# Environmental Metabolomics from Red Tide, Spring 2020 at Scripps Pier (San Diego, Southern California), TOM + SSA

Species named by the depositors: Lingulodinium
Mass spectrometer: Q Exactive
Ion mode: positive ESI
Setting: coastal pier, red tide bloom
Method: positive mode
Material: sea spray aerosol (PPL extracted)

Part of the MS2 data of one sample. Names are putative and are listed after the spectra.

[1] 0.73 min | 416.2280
416.228:77[C20H34NO8+ (precursor)] 284.185:2 242.139:4 228.123:3 216.123:100[C10H18NO4+] 202.107:81[C9H16NO4+] 196.865:2 176.092:4[C7H14NO4+] 164.921:2 162.076:3 159.065:27[C7H11O4+] 145.050:19[C6H9O4+] 138.907:1 123.117:42[C9H15+] 115.039:10[C5H7O3+] 102.092:11[C5H12NO+] 101.024:2 99.045:8[C5H7O2+] 95.086:3 84.081:11[C5H10N+] 82.945:2 81.071:15[C6H9+] 80.949:11 79.055:1
[2] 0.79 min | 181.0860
181.086:100[C10H13O3+ (precursor)] 163.111:6 163.075:10[C10H11O2+ loss of H2O] 153.091:5[C9H13O2+ loss of CO] 153.055:5[C8H9O3+ loss of C2H4] 149.096:3 139.075:8[C8H11O2+ loss of C2H2O] 137.096:3 137.058:3 135.081:42 135.045:3 123.081:78 123.045:4[C7H7O2+ loss of C3H6O] 121.101:5 121.065:12[C8H9O+ loss of C2H4O2] 117.070:3 111.081:3[C7H11O+ loss of C3H2O2] 111.044:5[C6H7O2+ loss of C4H6O] 109.065:4[C7H9O+ loss of C3H4O2] 107.086:9[C8H11+ loss of C2H2O3] 107.049:4[C7H7O+ loss of C3H6O2] 99.045:5[C5H7O2+ loss of C5H6O] 97.065:3 95.050:6[C6H7O+ loss of C4H6O2] 93.070:10[C7H9+ loss of C3H4O3] 91.055:4[C7H7+ loss of C3H6O3] 83.050:5[C5H7O+ loss of C5H6O2] 79.055:6[C6H7+]
[3] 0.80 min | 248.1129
231.086:16[C10H15O6+ loss of NH3] 213.076:79[C10H13O5+ loss of H2O + NH3] 195.102:4 195.065:32[C10H11O4+ loss of 2 H2O + NH3] 185.081:10[C9H13O4+ loss of CH5NO2] 177.055:4[C10H9O3+ loss of H9NO3] 171.065:9[C8H11O4+ loss of C2H7NO2] 169.086:4 167.070:49[C9H11O3+ loss of CH7NO3] 153.055:100[C8H9O3+ loss of C2H9NO3] 151.076:5[C9H11O2+ loss of CH7NO4] 149.060:8[C9H9O2+ loss of CH9NO4] 141.091:10[C8H13O2+] 139.075:13[C8H11O2+] 127.076:7[C7H11O2+] 125.060:9[C7H9O2+] 123.081:6 121.065:9[C8H9O+] 113.060:6[C6H9O2+] 111.044:11[C6H7O2+] 109.065:5[C7H9O+] 107.050:7[C7H7O+] 99.045:16[C5H7O2+] 97.065:4[C6H9O+] 95.086:3 95.050:5[C6H7O+] 93.070:3 81.071:3
[4] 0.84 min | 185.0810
185.081:19[C9H13O4+ (precursor)] 167.107:11 167.070:69[C9H11O3+ loss of H2O] 149.096:10 149.060:35[C9H9O2+ loss of 2 H2O] 139.112:10 139.075:92[C8H11O2+ loss of CH2O2] 139.039:15 125.060:100[C7H9O2+ loss of C2H4O2] 123.081:17 121.101:18 121.065:71[C8H9O+ loss of CH2O2 + H2O] 111.081:29[C7H11O+ loss of C2H2O3] 111.044:25 109.065:10[C7H9O+ loss of C2H4O3] 107.086:18 107.050:17[C7H7O+ loss of C2H6O3] 99.045:18 97.065:61[C6H9O+ loss of C3H4O3] 95.086:17[C7H11+ loss of C2H2O4] 95.050:32[C6H7O+ loss of C3H6O3] 93.070:43[C7H9+ loss of C2H4O4] 85.029:17[C4H5O2+] 84.960:11 83.050:24 81.071:16[C6H9+] 81.034:27 79.055:25[C6H7+]
[5] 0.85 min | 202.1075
202.107:18[C9H16NO4+ (precursor)] 185.081:100[C9H13O4+ loss of NH3] 167.107:14 167.070:71[C9H11O3+ loss of H2O + NH3] 161.002:8 156.075:12 149.060:46[C9H9O2+ loss of 2 H2O + NH3] 148.019:30 142.058:6 139.075:35[C8H11O2+ loss of CH5NO2] 138.063:10 130.008:36 125.060:55[C7H9O2+ loss of C2H7NO2] 123.081:8 121.065:35[C8H9O+ loss of CH7NO3] 120.024:11 111.081:6[C7H11O+ loss of C2H5NO3] 107.050:10[C7H7O+ loss of C2H9NO3] 102.092:83 97.065:20[C6H9O+] 97.008:33 95.086:7[C7H11+] 95.050:7[C6H7O+] 93.070:13[C7H9+] 85.029:14[C4H5O2+] 83.050:7[C5H7O+] 81.070:6[C6H9+] 79.055:7[C6H7+]
[6] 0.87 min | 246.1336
229.107:28[C11H17O5+ loss of NH3] 229.071:35 211.097:100[C11H15O4+ loss of H2O + NH3] 211.061:41 199.060:9 193.086:49[C11H13O3+ loss of 2 H2O + NH3] 193.050:15 183.102:12[C10H15O3+ loss of CH5NO2] 183.066:20[C9H11O4+ loss of C2H9NO] 175.075:11[C11H11O2+ loss of H9NO3] 169.086:13[C9H13O3+ loss of C2H7NO2] 169.050:12[C8H9O4+ loss of C3H11NO] 165.091:41[C10H13O2+ loss of CH7NO3] 165.055:18[C9H9O3+ loss of C2H11NO2] 153.055:28[C8H9O3+ loss of C3H11NO2] 151.075:93[C9H11O2+ loss of C2H9NO3] 147.081:15[C10H11O+ loss of CH9NO4] 146.098:16 137.060:11[C8H9O2+] 123.081:12 123.045:10[C7H7O2+] 119.086:11[C9H11+] 111.044:13[C6H7O2+] 109.065:9[C7H9O+] 107.050:9[C7H7O+] 106.067:9 99.044:16[C5H7O2+] 95.050:28[C6H7O+]
[7] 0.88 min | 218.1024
201.112:6 201.076:77[C9H13O5+ loss of NH3] 183.101:20 183.065:100[C9H11O4+ loss of H2O + NH3] 165.091:31 165.055:25[C9H9O3+ loss of 2 H2O + NH3] 155.070:70[C8H11O3+ loss of CH5NO2] 147.080:6 141.091:6[C8H13O2+ loss of CH3NO3] 141.055:36[C7H9O3+ loss of C2H7NO2] 139.075:8[C8H11O2+ loss of CH5NO3] 137.096:11 137.060:36[C8H9O2+ loss of CH7NO3] 127.076:9[C7H11O2+ loss of C2H5NO3] 123.081:15 123.044:13[C7H7O2+ loss of C2H9NO3] 119.086:11 113.060:17[C6H9O2+] 109.102:6[C8H13+] 109.065:13[C7H9O+] 101.024:6[C4H5O3+] 99.045:57[C5H7O2+] 95.086:18[C7H11+] 95.050:21[C6H7O+] 93.070:11[C7H9+] 85.029:56[C4H5O2+] 83.050:9[C5H7O+] 81.071:8[C6H9+]
[8] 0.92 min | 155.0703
155.070:16[C8H11O3+ (precursor)] 137.096:2 137.060:9[C8H9O2+ loss of H2O] 137.024:1 131.974:1 127.076:100[C7H11O2+ loss of CO] 127.039:1 113.964:5 113.060:5[C6H9O2+ loss of C2H2O] 111.044:4 109.102:6 109.065:56[C7H9O+ loss of CH2O2] 109.029:2 99.044:2 98.985:4 97.065:3 97.029:1 95.086:6 95.050:37[C6H7O+ loss of C2H4O2] 93.070:5[C7H9+ loss of CH2O3] 91.055:3 90.948:1 85.065:28[C5H9O+ loss of C3H2O2] 85.029:3 83.050:5[C5H7O+ loss of C3H4O2] 81.070:39[C6H9+ loss of C2H2O3] 81.034:2 79.055:7[C6H7+ loss of C2H4O3]
[9] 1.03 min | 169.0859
169.086:79[C9H13O3+ (precursor)] 151.075:99[C9H11O2+ loss of H2O] 151.039:18 141.091:40[C8H13O2+ loss of CO] 141.055:13[C7H9O3+ loss of C2H4] 133.065:21[C9H9O+ loss of 2 H2O] 127.076:92[C7H11O2+ loss of C2H2O] 127.039:17[C6H7O3+ loss of C3H6] 123.117:9 123.081:100 123.044:42[C7H7O2+ loss of C2H6O] 111.044:58[C6H7O2+ loss of C3H6O] 109.102:8 109.065:100[C7H9O+ loss of C2H4O2] 109.029:12[C6H5O2+ loss of C3H8O] 107.086:15[C8H11+ loss of CH2O3] 105.070:33[C8H9+ loss of CH2O2 + H2O] 99.045:27[C5H7O2+ loss of C4H6O] 97.065:11[C6H9O+ loss of C3H4O2] 95.086:59[C7H11+ loss of C2H2O3] 95.050:46[C6H7O+ loss of C3H6O2] 93.070:10[C7H9+ loss of C2H4O3] 85.065:12[C5H9O+ loss of C4H4O2] 85.029:17[C4H5O2+ loss of C5H8O] 83.050:14[C5H7O+ loss of C4H6O2] 81.071:62[C6H9+ loss of C3H4O3] 81.034:13[C5H5O+ loss of C4H8O2] 79.055:23[C6H7+ loss of C3H6O3]
[10] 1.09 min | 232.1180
215.092:59[C10H15O5+ loss of NH3] 208.955:6 197.081:100[C10H13O4+ loss of H2O + NH3] 197.045:6 179.105:5 179.070:71[C10H11O3+ loss of 2 H2O + NH3] 169.086:55[C9H13O3+ loss of CH5NO2] 168.074:5 155.070:25[C8H11O3+ loss of C2H7NO2] 153.091:7[C9H13O2+ loss of CH5NO3] 151.075:67[C9H11O2+ loss of CH7NO3] 141.054:6[C7H9O3+ loss of C3H9NO2] 137.060:45[C8H9O2+ loss of C2H9NO3] 135.081:9 133.065:8[C9H9O+ loss of CH9NO4] 127.076:10[C7H11O2+] 123.081:11 113.060:11[C6H9O2+] 111.044:6[C6H7O2+] 109.065:24[C7H9O+] 107.086:8[C8H11+] 105.070:12[C8H9+] 99.045:34[C5H7O2+] 97.065:6[C6H9O+] 95.050:14[C6H7O+] 85.029:7[C4H5O2+] 81.070:8[C6H9+] 79.055:5[C6H7+]
[11] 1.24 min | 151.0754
151.075:100[C9H11O2+ (precursor)] 141.091:6 133.101:5 133.065:39[C9H9O+ loss of H2O] 128.019:12 127.040:5 123.117:2 123.081:58 123.044:9[C7H7O2+ loss of C2H4] 120.089:10 109.102:5 109.065:29[C7H9O+ loss of C2H2O] 109.029:4[C6H5O2+ loss of C3H6] 107.086:15[C8H11+ loss of CO2] 107.049:2 105.070:83[C8H9+ loss of CH2O2] 105.004:4 103.055:3 100.025:6 95.086:39[C7H11+ loss of C2O2] 95.050:14[C6H7O+ loss of C3H4O] 93.070:12[C7H9+ loss of C2H2O2] 92.058:21 91.055:23[C7H7+ loss of C2H4O2] 89.060:7 81.071:22[C6H9+ loss of C3H2O2] 81.034:15[C5H5O+ loss of C4H6O] 79.055:13[C6H7+ loss of C3H4O2]
[12] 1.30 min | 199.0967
199.096:44[C10H15O4+ (precursor)] 181.086:83[C10H13O3+ loss of H2O] 181.050:24 163.075:61[C10H11O2+ loss of 2 H2O] 153.091:69[C9H13O2+ loss of CH2O2] 153.055:66[C8H9O3+ loss of C2H6O] 139.075:85[C8H11O2+ loss of C2H4O2] 139.039:36[C7H7O3+ loss of C3H8O] 135.081:94 135.044:21[C8H7O2+ loss of C2H8O2] 125.096:15[C8H13O+ loss of C2H2O3] 125.060:41[C7H9O2+ loss of C3H6O2] 125.003:20 121.065:37[C8H9O+ loss of C2H6O3] 111.081:37[C7H11O+ loss of C3H4O3] 111.044:42[C6H7O2+ loss of C4H8O2] 109.065:42[C7H9O+ loss of C3H6O3] 107.086:41[C8H11+ loss of C2H4O4] 107.050:23[C7H7O+ loss of C3H8O3] 106.992:18 99.045:100[C5H7O2+] 97.065:40[C6H9O+] 95.086:17[C7H11+] 95.050:61[C6H7O+] 93.070:69[C7H9+] 83.050:25[C5H7O+] 81.071:34[C6H9+] 79.055:43[C6H7+]
[13] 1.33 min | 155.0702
155.070:18[C8H11O3+ (precursor)] 137.096:2 137.060:10[C8H9O2+ loss of H2O] 137.024:1 131.974:1 127.076:100[C7H11O2+ loss of CO] 119.049:1 113.964:6 113.060:5[C6H9O2+ loss of C2H2O] 111.081:2 111.044:4 109.102:6 109.065:62[C7H9O+ loss of CH2O2] 109.029:1 99.045:3 97.065:3 97.029:2 95.086:7 95.050:38[C6H7O+ loss of C2H4O2] 93.070:5[C7H9+ loss of CH2O3] 91.055:4 90.948:1 85.065:31[C5H9O+ loss of C3H2O2] 85.029:2 83.050:6[C5H7O+ loss of C3H4O2] 81.070:44[C6H9+ loss of C2H2O3] 81.034:2 79.055:9[C6H7+ loss of C2H4O3]
[14] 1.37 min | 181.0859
181.085:95[C10H13O3+ (precursor)] 163.112:17 163.075:53[C10H11O2+ loss of H2O] 153.091:20[C9H13O2+ loss of CO] 153.055:16[C8H9O3+ loss of C2H4] 139.075:35[C8H11O2+ loss of C2H2O] 135.117:11 135.081:100 135.044:21[C8H7O2+ loss of C2H6O] 125.060:12[C7H9O2+ loss of C3H4O] 123.081:28 123.044:21[C7H7O2+ loss of C3H6O] 121.101:30 121.065:53[C8H9O+ loss of C2H4O2] 117.070:13[C9H9+ loss of CH2O2 + H2O] 111.969:15 111.081:16[C7H11O+ loss of C3H2O2] 111.045:16[C6H7O2+ loss of C4H6O] 109.065:17[C7H9O+ loss of C3H4O2] 107.086:41[C8H11+ loss of C2H2O3] 107.050:21[C7H7O+ loss of C3H6O2] 99.045:24[C5H7O2+ loss of C5H6O] 97.065:17[C6H9O+ loss of C4H4O2] 95.050:27[C6H7O+ loss of C4H6O2] 93.070:46[C7H9+ loss of C3H4O3] 91.055:18[C7H7+ loss of C3H6O3] 81.071:14[C6H9+] 79.055:31[C6H7+]
[15] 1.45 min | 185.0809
185.081:15[C9H13O4+ (precursor)] 167.107:12 167.070:65[C9H11O3+ loss of H2O] 149.060:27[C9H9O2+ loss of 2 H2O] 139.112:8 139.075:100[C8H11O2+ loss of CH2O2] 139.039:12 125.060:81[C7H9O2+ loss of C2H4O2] 123.081:15 121.101:14 121.065:59[C8H9O+ loss of CH2O2 + H2O] 111.081:25[C7H11O+ loss of C2H2O3] 111.044:19 109.065:11[C7H9O+ loss of C2H4O3] 107.086:13 107.050:10[C7H7O+ loss of C2H6O3] 99.045:14 97.065:56[C6H9O+ loss of C3H4O3] 95.086:15[C7H11+ loss of C2H2O4] 95.050:29[C6H7O+ loss of C3H6O3] 93.070:40[C7H9+ loss of C2H4O4] 91.055:9[C7H7+ loss of C2H6O4] 85.029:14[C4H5O2+] 84.960:25 83.050:21 81.071:12[C6H9+] 81.034:19 79.055:21[C6H7+]
[16] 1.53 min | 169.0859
169.086:68[C9H13O3+ (precursor)] 151.075:76[C9H11O2+ loss of H2O] 151.040:5 141.091:36[C8H13O2+ loss of CO] 141.055:7[C7H9O3+ loss of C2H4] 133.065:13[C9H9O+ loss of 2 H2O] 127.076:100[C7H11O2+ loss of C2H2O] 127.039:5[C6H7O3+ loss of C3H6] 123.117:4 123.081:67 123.044:15[C7H7O2+ loss of C2H6O] 111.081:5[C7H11O+ loss of C2H2O2] 111.044:43[C6H7O2+ loss of C3H6O] 109.102:4 109.065:67[C7H9O+ loss of C2H4O2] 107.086:9[C8H11+ loss of CH2O3] 105.070:21[C8H9+ loss of CH2O2 + H2O] 99.045:19[C5H7O2+ loss of C4H6O] 97.065:5[C6H9O+ loss of C3H4O2] 95.086:36[C7H11+ loss of C2H2O3] 95.050:22[C6H7O+ loss of C3H6O2] 93.070:5[C7H9+ loss of C2H4O3] 85.065:12[C5H9O+ loss of C4H4O2] 85.029:10[C4H5O2+ loss of C5H8O] 83.050:10[C5H7O+ loss of C4H6O2] 81.070:42[C6H9+ loss of C3H4O3] 81.034:5[C5H5O+ loss of C4H8O2] 79.055:13[C6H7+ loss of C3H6O3]
[17] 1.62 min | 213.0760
213.074:26[C10H13O5+ (precursor)] 195.101:23 195.065:30[C10H11O4+ loss of H2O] 177.091:16 177.055:13[C10H9O3+ loss of 2 H2O] 167.107:10 167.070:81[C9H11O3+ loss of CH2O2] 153.091:15 153.055:100[C8H9O3+ loss of C2H4O2] 151.075:11[C9H11O2+ loss of CH2O3] 149.096:20 149.060:33[C9H9O2+ loss of CH2O2 + H2O] 139.075:28[C8H11O2+ loss of C2H2O3] 135.081:16 135.044:11[C8H7O2+ loss of C2H6O3] 125.060:26[C7H9O2+ loss of C3H4O3] 123.081:14 121.065:34[C8H9O+ loss of C2H4O4] 111.044:20[C6H7O2+] 109.065:18[C7H9O+] 107.086:19[C8H11+] 107.050:28[C7H7O+] 99.045:20[C5H7O2+] 97.065:15[C6H9O+] 95.086:14[C7H11+] 95.050:20[C6H7O+] 93.070:23[C7H9+] 79.055:14[C6H7+]
[18] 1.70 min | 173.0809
173.081:5[C8H13O4+ (precursor)] 155.070:20[C8H11O3+ loss of H2O] 150.014:6 137.096:1 137.060:14[C8H9O2+ loss of 2 H2O] 132.004:2 127.076:100[C7H11O2+ loss of CH2O2] 127.039:2 122.019:5 113.060:7[C6H9O2+ loss of C2H4O2] 113.024:3 111.081:1 111.044:3 109.101:2 109.065:34[C7H9O+ loss of CH2O2 + H2O] 101.024:1 99.044:3 97.065:1 95.086:2 95.050:9[C6H7O+ loss of C2H6O3] 93.070:3 91.055:2 87.045:2 85.065:23[C5H9O+ loss of C3H4O3] 85.029:2 83.050:3 81.071:25[C6H9+ loss of C2H4O4] 79.055:4
[19] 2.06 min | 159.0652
159.065:5[C7H11O4+ (precursor)] 146.961:2 141.091:5 141.055:60[C7H9O3+ loss of H2O] 135.946:3 128.951:6 125.961:1 123.081:4 123.044:9[C7H7O2+ loss of 2 H2O] 113.060:100[C6H9O2+ loss of CH2O2] 107.951:2 99.081:3 99.045:27[C5H7O2+ loss of C2H4O2] 97.065:7[C6H9O+ loss of CH2O3] 95.086:6 95.050:28[C6H7O+ loss of CH2O2 + H2O] 90.948:1 88.969:1 85.065:3 85.029:3 81.071:4[C6H9+ loss of CH2O4] 79.055:2
[20] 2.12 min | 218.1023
201.113:6 201.076:79[C9H13O5+ loss of NH3] 183.101:35 183.065:100[C9H11O4+ loss of H2O + NH3] 165.091:32 165.055:17[C9H9O3+ loss of 2 H2O + NH3] 155.070:67[C8H11O3+ loss of CH5NO2] 147.080:9 141.091:6[C8H13O2+ loss of CH3NO3] 141.055:26[C7H9O3+ loss of C2H7NO2] 139.075:7[C8H11O2+ loss of CH5NO3] 137.096:11 137.060:24[C8H9O2+ loss of CH7NO3] 123.081:22 123.044:9[C7H7O2+ loss of C2H9NO3] 119.086:16 113.060:13[C6H9O2+] 109.065:12[C7H9O+] 101.060:6[C5H9O2+] 101.024:9[C4H5O3+] 99.045:69[C5H7O2+] 97.065:6[C6H9O+] 95.086:16[C7H11+] 95.050:16[C6H7O+] 93.070:12[C7H9+] 85.029:65[C4H5O2+] 83.050:8[C5H7O+] 81.070:7[C6H9+]
[21] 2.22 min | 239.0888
239.089:100[C10H16NaO5+ (precursor)] 221.115:4 221.079:19[C10H14NaO4+ loss of H2O] 195.063:3 193.086:11 181.047:3 179.106:3 179.070:7[C10H11O3+ loss of H5NaO2] 177.112:4 177.089:6[C9H14NaO2+ loss of CH2O3] 175.112:3 175.075:6 165.091:3[C10H13O2+ loss of H3NaO3] 161.060:3 151.075:7[C9H11O2+ loss of CH5NaO3] 147.080:4[C10H11O+ loss of H5NaO4] 137.059:4[C8H9O2+] 133.086:36 133.065:3 123.081:4 123.043:3 119.086:3 111.044:4[C6H7O2+] 109.065:4[C7H9O+] 105.070:3[C8H9+] 99.044:4[C5H7O2+] 95.050:3 89.060:85[C4H9O2+]
[22] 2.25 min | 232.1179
215.092:58[C10H15O5+ loss of NH3] 197.118:6 197.081:100[C10H13O4+ loss of H2O + NH3] 179.106:9 179.070:69[C10H11O3+ loss of 2 H2O + NH3] 169.086:64[C9H13O3+ loss of CH5NO2] 168.074:5 155.070:29[C8H11O3+ loss of C2H7NO2] 153.091:9[C9H13O2+ loss of CH5NO3] 151.076:70[C9H11O2+ loss of CH7NO3] 141.055:14[C7H9O3+ loss of C3H9NO2] 137.060:36[C8H9O2+ loss of C2H9NO3] 135.081:7 133.065:6[C9H9O+ loss of CH9NO4] 127.076:16[C7H11O2+] 123.081:10 115.076:7[C6H11O2+] 113.060:11[C6H9O2+] 111.044:6[C6H7O2+] 109.065:28[C7H9O+] 107.086:8[C8H11+] 105.070:12[C8H9+] 99.045:61[C5H7O2+] 97.065:9[C6H9O+] 95.086:5[C7H11+] 95.050:14[C6H7O+] 85.029:6[C4H5O2+] 81.071:10[C6H9+]

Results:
1 (416.2280): C20H34NO8+; most likely C20H33NO8 as [M+H]+. No structure assigned.
2 (181.0860): Composition C10H13O3+; not identified further. Confidence 1.00.
3 (248.1129): C10H18NO6+; most likely C10H14O6 as [M+NH4]+. No structure assigned. Confidence 0.99.
4 (185.0810): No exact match. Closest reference: Hydroxyphenyllactic acid, O=C(O)C(O)Cc1ccc(O)cc1 ([M+H]+ 183.0652), shifted by +2.0157 (+H2). Ion C9H13O4+, neutral C9H12O4. The link is tentative. Possibly an in-source product of 5.
5 (202.1075): Composition C9H16NO4+; not identified further.
6 (246.1336): C11H20NO5+; most likely C11H16O5 as [M+NH4]+. No structure assigned. Confidence 0.99.
7 (218.1024): C9H16NO5+; most likely C9H12O5 as [M+NH4]+. No structure assigned. Confidence 0.99.
8 (155.0703): Composition C8H11O3+; not identified further. Confidence 1.00.
9 (169.0859): Composition C9H13O3+; not identified further.
10 (232.1180): C10H18NO5+; most likely C10H14O5 as [M+NH4]+. No structure assigned.
11 (151.0754): Composition C9H11O2+; not identified further. Confidence 1.00.
12 (199.0967): Composition C10H15O4+; not identified further. Confidence 1.00.
13 (155.0702): Composition C8H11O3+; not identified further. Confidence 1.00.
14 (181.0859): Composition C10H13O3+; not identified further. Confidence 1.00.
15 (185.0809): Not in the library, but it fragments like Hydroxyphenyllactic acid (O=C(O)C(O)Cc1ccc(O)cc1) offset by +2.0157 = +H2. Likely C9H12O4, observed as [M+H]+. Treat the relationship as a lead only.
16 (169.0859): Composition C9H13O3+; not identified further.
17 (213.0760): Composition C10H13O5+; not identified further.
18 (173.0809): Composition C8H13O4+; not identified further.
19 (159.0652): C7H11O4+; most likely C7H10O4 as [M+H]+. No structure assigned. Confidence 0.95.
20 (218.1023): C9H16NO5+; most likely C9H12O5 as [M+NH4]+. No structure assigned.
21 (239.0888): C10H16NaO5+; most likely C10H16O5 as [M+Na]+. No structure assigned.
22 (232.1179): C10H18NO5+; most likely C10H14O5 as [M+NH4]+. No structure assigned. Confidence 0.99.
